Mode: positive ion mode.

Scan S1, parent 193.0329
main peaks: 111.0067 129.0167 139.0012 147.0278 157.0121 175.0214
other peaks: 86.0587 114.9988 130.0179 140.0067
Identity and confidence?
Neutral losses: H2O (water) to 175.0214, H4O2 (two waters) to 157.0121, CH2O2 (formic acid (or H2O + CO)) to 147.0278. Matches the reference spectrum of Citric acid. Formula C6H8O7, ion [M+H]+, structure C(O)(CC(=O)O)(CC(=O)O)C(=O)O. Regioisomers cannot be ruled out by MS2. Class: Organic acids and derivatives > Carboxylic acids and derivatives. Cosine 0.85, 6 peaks. tR 0.4 min.

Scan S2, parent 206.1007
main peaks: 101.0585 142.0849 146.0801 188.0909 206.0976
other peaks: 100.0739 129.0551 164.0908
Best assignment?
Fragments: 188.0909 C8H14NO4+, 146.0801 C6H12NO3+, 142.0849 C7H12NO2+. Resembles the [M+H]+ spectrum of Alaremycin 2 (CC(=O)NC(C)C(=O)CCC(=O)O, m/z 188.0917); the precursor differs by +H2O. (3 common, 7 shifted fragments) Ion formula C8H16NO5+. Treat the relationship as a lead only. tR 0.4 min.

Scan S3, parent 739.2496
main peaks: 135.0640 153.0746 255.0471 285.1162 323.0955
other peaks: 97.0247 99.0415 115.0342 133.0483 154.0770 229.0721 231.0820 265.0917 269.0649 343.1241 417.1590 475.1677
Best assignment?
Assigned ions: 323.0955 C12H19O10+, 285.1162 C10H21O9+, 153.0746 C5H13O5+, 135.0640 C5H11O4+. C27H47O23+; most likely C27H46O23 as [M+H]+. No structure assigned. Class: Organooxygen compounds. Estimated probability 0.93. tR 0.5 min.
Possible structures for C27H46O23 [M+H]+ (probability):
COC1C(C(=O)O)OC(OC2C(OC3COC(OC(CO)C(O)C(O)CO)C(O)C3O)OCC(OC3OCC(O)C(O)C3O)C2O)C(O)C1O (0.09)
COC1C(C(=O)O)OC(OC2C(OC3COC(OC4COC(OC(CO)C(O)C(O)CO)C(O)C4O)C(O)C3O)OCC(O)C2O)C(O)C1O (in silico) (0.05)
not listed (0.86)

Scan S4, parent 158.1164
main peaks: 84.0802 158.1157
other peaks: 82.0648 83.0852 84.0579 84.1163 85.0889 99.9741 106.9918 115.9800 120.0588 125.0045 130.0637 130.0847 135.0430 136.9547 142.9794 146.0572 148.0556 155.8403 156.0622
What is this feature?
Assigned ions: 130.0847 C6H12NO2+, 84.0802 C5H10N+. C8H16NO2+; most likely C8H15NO2 as [M+H]+. No structure assigned. Estimated probability 0.96. tR 0.5 min.
Possible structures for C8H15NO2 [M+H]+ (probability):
Pipecolic acid ethyl ester, CCOC(=O)C1CCCCN1 (0.18)
ethyl piperidine-4-carboxylate, CCOC(=O)C1CCNCC1 (0.15)
ethyl piperidine-3-carboxylate, CCOC(=O)C1CCCNC1 (0.03)
not listed (0.64)

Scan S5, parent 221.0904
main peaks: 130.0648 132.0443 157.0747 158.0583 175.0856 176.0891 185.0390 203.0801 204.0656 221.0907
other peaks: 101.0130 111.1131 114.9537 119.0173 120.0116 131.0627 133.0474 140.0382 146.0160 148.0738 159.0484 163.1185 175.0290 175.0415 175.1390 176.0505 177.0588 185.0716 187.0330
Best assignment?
Main product ions: 203.0801 C11H11N2O2+, 175.0856 C10H11N2O+, 158.0583 C10H8NO+, 157.0747 C10H9N2+, 132.0443 C8H6NO+, 130.0648 C9H8N+. C11H13N2O3+; most likely C11H12N2O3 as [M+H]+. No structure assigned. Estimated probability 0.92. tR 0.6 min.
Possible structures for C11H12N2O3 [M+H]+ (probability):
Oxindolylalanine, NC(CC1C(=O)Nc2ccccc21)C(=O)O (0.38)
2-amino-3-(3-hydroxyindol-3-yl)propanoic acid, NC(CC1(O)C=Nc2ccccc21)C(=O)O (0.06)
O=CC1CC2(O)c3ccccc3NC2(O)N1 (0.04)
not listed (0.52)

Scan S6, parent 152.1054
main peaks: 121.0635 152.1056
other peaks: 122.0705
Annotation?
The ion is C9H14NO+. Estimated probability 1.00. tR 0.6 min.

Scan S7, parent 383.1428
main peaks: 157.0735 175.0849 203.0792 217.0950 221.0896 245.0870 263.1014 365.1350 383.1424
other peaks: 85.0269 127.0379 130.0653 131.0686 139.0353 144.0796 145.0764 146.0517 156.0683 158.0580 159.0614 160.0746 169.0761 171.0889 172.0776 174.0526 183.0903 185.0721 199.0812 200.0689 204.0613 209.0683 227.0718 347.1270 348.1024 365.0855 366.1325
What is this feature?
Assigned ions: 221.0896 C11H13N2O3+, 203.0792 C11H11N2O2+. C17H23N2O8+; most likely C17H22N2O8 as [M+H]+. No structure assigned. Estimated probability 0.90. tR 0.6 min.

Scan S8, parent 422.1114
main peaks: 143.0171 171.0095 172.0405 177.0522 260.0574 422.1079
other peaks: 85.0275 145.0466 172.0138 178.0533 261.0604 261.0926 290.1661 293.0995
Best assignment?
C16H24NO10S+; most likely C16H23NO10S as [M+H]+. No structure assigned. Estimated probability 0.91. tR 0.7 min.

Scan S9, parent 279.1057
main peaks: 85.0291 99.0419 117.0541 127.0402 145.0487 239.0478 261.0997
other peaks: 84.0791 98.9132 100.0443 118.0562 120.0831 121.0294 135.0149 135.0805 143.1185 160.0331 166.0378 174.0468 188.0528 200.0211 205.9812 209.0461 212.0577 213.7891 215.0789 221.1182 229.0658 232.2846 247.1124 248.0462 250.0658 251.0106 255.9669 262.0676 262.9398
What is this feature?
Fragments: 145.0487 C6H9O4+, 117.0541 C5H9O3+. The ion is C11H19O8+. Estimated probability 0.95. tR 0.7 min.
Possible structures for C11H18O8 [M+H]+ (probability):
Tuliposide A, C=C(CCO)C(=O)OC1OC(CO)C(O)C(O)C1O (0.14)
not listed (0.86)

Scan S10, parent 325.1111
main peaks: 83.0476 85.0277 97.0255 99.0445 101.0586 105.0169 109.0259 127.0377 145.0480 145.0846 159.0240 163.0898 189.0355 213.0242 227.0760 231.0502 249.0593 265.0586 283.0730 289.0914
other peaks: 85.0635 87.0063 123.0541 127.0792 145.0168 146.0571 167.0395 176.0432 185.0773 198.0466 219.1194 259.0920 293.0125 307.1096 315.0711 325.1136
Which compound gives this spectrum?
Peaks explained: 249.0593 C9H13O8+, 145.0480 C6H9O4+, 127.0377 C6H7O3+, 105.0169 C3H5O4+, 101.0586 C5H9O2+, 85.0277 C4H5O2+. The ion is C12H21O10+. Estimated probability 1.00. tR 1.1 min.

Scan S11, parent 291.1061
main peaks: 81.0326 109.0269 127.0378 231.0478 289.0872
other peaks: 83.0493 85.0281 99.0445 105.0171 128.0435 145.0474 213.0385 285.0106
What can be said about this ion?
Main product ions: 231.0478 C9H11O7+, 127.0378 C6H7O3+, 109.0269 C6H5O2+. The ion is C12H19O8+. Class: Organooxygen compounds. Estimated probability 1.00. tR 1.4 min.
Possible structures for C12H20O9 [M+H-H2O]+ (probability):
CC(C)OC1OC(COC(=O)CC(=O)O)C(O)C(O)C1O (in silico) (0.18)
not listed (0.82)

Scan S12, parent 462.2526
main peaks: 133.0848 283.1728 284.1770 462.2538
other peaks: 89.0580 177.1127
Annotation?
Fragments: 283.1728 C12H27O7+, 133.0848 C6H13O3+. C18H40NO12+; most likely C18H36O12 as [M+NH4]+. No structure assigned. Class: Organooxygen compounds. Estimated probability 0.95. tR 1.5 min.
Possible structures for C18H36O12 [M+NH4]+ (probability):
OCCOCCOCCOCCOCCOCCOC1OC(CO)C(O)C(O)C1O (in silico) (0.20)
not listed (0.80)

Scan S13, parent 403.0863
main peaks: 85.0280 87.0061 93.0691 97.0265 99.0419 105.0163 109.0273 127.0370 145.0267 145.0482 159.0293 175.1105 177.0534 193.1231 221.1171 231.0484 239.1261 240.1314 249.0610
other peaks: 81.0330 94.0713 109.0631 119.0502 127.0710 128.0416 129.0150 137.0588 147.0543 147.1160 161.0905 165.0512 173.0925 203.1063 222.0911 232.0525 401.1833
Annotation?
Peaks explained: 231.0484 C9H11O7+, 177.0534 C10H9O3+, 145.0482 C6H9O4+, 127.0370 C6H7O3+, 93.0691 C7H9+, 85.0280 C4H5O2+. C16H19O12+; most likely C16H18O12 as [M+H]+. No structure assigned. Estimated probability 0.92. tR 1.6 min.

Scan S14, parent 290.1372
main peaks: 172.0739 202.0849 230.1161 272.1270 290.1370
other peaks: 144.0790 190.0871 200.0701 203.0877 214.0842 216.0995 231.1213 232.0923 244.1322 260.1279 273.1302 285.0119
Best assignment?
Main product ions: 272.1270 C16H18NO3+, 230.1161 C14H16NO2+, 202.0849 C12H12NO2+. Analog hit: Dubinidine | COc1c2c(nc3ccccc13)OC(C(C)(O)CO)C2 | [M+H]+ | delta +14.0157 | +CH2. 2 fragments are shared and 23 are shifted. Likely C16H19NO4, observed as [M+H]+. The scaffold is a hypothesis. tR 1.6 min.

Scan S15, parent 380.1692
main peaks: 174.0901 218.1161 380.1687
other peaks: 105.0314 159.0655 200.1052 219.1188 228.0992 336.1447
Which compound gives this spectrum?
Main product ions: 218.1161 C13H16NO2+, 200.1052 C13H14NO+, 174.0901 C11H12NO+. C19H26NO7+; most likely C19H25NO7 as [M+H]+. No structure assigned. Estimated probability 0.96. tR 1.6 min.

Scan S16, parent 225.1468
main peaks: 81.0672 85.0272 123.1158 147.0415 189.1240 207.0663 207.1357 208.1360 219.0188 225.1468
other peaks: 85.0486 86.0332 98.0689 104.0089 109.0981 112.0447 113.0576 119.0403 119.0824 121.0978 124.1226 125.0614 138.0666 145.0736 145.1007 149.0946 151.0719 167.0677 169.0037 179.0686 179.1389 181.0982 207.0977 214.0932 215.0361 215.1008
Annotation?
Assigned ions: 207.1357 C13H19O2+, 123.1158 C9H15+, 85.0272 C4H5O2+. The ion is C13H21O3+. Estimated probability 0.99. tR 1.8 min.

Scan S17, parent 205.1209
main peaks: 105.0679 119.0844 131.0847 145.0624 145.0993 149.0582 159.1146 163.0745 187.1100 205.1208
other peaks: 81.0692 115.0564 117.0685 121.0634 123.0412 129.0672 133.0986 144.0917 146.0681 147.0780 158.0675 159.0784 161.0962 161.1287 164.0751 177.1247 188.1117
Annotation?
Assigned ions: 187.1100 C13H15O+, 159.1146 C12H15+, 149.0582 C9H9O2+. The ion is C13H17O2+. Estimated probability 1.00. tR 1.9 min.

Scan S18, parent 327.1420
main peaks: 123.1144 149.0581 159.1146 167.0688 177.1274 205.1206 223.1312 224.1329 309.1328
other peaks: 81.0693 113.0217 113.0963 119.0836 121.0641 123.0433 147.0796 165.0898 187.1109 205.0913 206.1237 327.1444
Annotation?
Fragment formulas: 223.1312 C13H19O3+, 205.1206 C13H17O2+, 167.0688 C9H11O3+, 159.1146 C12H15+, 149.0581 C9H9O2+, 113.0217 C5H5O3+. Tentative composition C16H23O7+. Estimated probability 0.74. tR 1.9 min.

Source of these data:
Species: Citrus sinensis
Instrument: maXis 4G
Preparation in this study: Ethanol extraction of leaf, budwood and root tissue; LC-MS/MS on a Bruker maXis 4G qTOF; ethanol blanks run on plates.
Genotype: rootstock Sour Orange
Extract: ethanol
Setting: orchard grove
Disease rating: 2
Strain: Parson Brown scion
Health: Survivor
Material: Roots
Data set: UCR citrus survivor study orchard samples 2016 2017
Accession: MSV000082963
